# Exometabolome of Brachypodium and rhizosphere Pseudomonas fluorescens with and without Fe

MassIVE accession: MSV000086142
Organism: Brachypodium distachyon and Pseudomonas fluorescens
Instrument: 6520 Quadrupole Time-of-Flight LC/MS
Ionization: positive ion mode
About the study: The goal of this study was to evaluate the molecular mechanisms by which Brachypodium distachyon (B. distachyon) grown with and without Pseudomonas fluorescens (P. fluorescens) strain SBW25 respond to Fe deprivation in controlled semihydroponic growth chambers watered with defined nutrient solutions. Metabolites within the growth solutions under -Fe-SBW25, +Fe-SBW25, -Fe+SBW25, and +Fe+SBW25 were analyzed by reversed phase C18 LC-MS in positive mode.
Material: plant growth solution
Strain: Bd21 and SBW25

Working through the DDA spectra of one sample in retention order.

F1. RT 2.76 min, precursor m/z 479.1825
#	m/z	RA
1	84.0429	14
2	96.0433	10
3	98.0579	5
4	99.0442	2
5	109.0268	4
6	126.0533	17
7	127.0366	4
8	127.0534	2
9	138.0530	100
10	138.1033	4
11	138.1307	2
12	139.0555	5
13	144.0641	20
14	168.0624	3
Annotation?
Composition C19H31N2O12+; not identified further.
Peak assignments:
  84.0429: C4H6NO+
  96.0433: C5H6NO+
  126.0533: C6H8NO2+
  138.0530: C7H8NO2+
  144.0641: C6H10NO3+

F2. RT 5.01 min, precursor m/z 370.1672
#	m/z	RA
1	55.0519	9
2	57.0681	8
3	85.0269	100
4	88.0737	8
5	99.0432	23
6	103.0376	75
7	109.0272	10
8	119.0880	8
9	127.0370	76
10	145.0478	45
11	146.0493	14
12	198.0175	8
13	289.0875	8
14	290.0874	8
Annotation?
Likely formula C14H24O10 ([M+NH4]+, ion C14H28NO10+). Class: Saccharolipids.
Peak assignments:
  85.0269: C4H5O2+
  99.0432: C5H7O2+
  103.0376: C4H7O3+
  109.0272: C6H5O2+
  127.0370: C6H7O3+
  145.0478: C6H9O4+
  289.0875: C12H17O8+
Chance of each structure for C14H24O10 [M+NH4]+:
  CCOC1OC(COC(=O)CC(C)(O)CC(=O)O)C(O)C(O)C1O: 0.23
  CCOC1OC(CO)C(OC(=O)CC(C)(O)CC(=O)O)C(O)C1O: 0.07
  something else: 0.70

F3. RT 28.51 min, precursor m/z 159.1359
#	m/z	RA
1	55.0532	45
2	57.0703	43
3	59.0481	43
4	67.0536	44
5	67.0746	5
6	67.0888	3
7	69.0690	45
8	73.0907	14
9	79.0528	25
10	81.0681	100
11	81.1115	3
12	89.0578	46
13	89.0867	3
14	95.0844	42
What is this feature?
Likely formula C9H18O2 ([M+H]+, ion C9H19O2+).
Peak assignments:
  55.0532: C4H7+
  57.0703: C4H9+
  59.0481: C3H7O+
  67.0536: C5H7+
  69.0690: C5H9+
  79.0528: C6H7+
  81.0681: C6H9+
  95.0844: C7H11+
Chance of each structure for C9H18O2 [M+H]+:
  9-hydroxynonan-2-one, CC(=O)CCCCCCCO: 0.11
  2-cyclohexylpropane-1,3-diol, OCC(CO)C1CCCCC1: 0.04
  something else: 0.85

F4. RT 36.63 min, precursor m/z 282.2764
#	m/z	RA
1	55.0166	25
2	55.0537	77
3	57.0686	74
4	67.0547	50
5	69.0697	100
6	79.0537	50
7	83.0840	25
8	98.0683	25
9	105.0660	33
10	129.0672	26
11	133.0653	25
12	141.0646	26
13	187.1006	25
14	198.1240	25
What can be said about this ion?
Composition C18H36NO+; not identified further.
Peak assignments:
  55.0166: C3H3O+
  55.0537: C4H7+
  57.0686: C4H9+
  67.0547: C5H7+
  69.0697: C5H9+
  79.0537: C6H7+
  83.0840: C6H11+

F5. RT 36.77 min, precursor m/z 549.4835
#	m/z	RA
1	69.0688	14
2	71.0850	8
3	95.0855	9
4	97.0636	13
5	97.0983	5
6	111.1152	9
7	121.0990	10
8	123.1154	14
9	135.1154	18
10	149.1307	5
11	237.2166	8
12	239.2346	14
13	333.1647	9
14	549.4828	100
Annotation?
Composition C35H65O4+; not identified further.
Peak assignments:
  69.0688: C5H9+
  71.0850: C5H11+
  95.0855: C7H11+
  97.0636: C6H9O+
  111.1152: C8H15+
  123.1154: C9H15+
  135.1154: C10H15+
  149.1307: C11H17+
  239.2346: C16H31O+
  549.4828: C35H65O4+ precursor

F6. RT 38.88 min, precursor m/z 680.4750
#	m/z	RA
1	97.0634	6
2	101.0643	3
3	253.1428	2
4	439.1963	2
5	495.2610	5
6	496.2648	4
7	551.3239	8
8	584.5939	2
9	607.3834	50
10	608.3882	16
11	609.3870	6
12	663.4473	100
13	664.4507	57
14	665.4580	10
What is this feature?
Composition C42H67NO4P+; not identified further. Another ion of the same compound would help confirm this.
Peak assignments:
  97.0634: C6H9O+
  495.2610: C30H40O4P+
  551.3239: C34H48O4P+
  607.3834: C38H56O4P+
  663.4473: C42H64O4P+
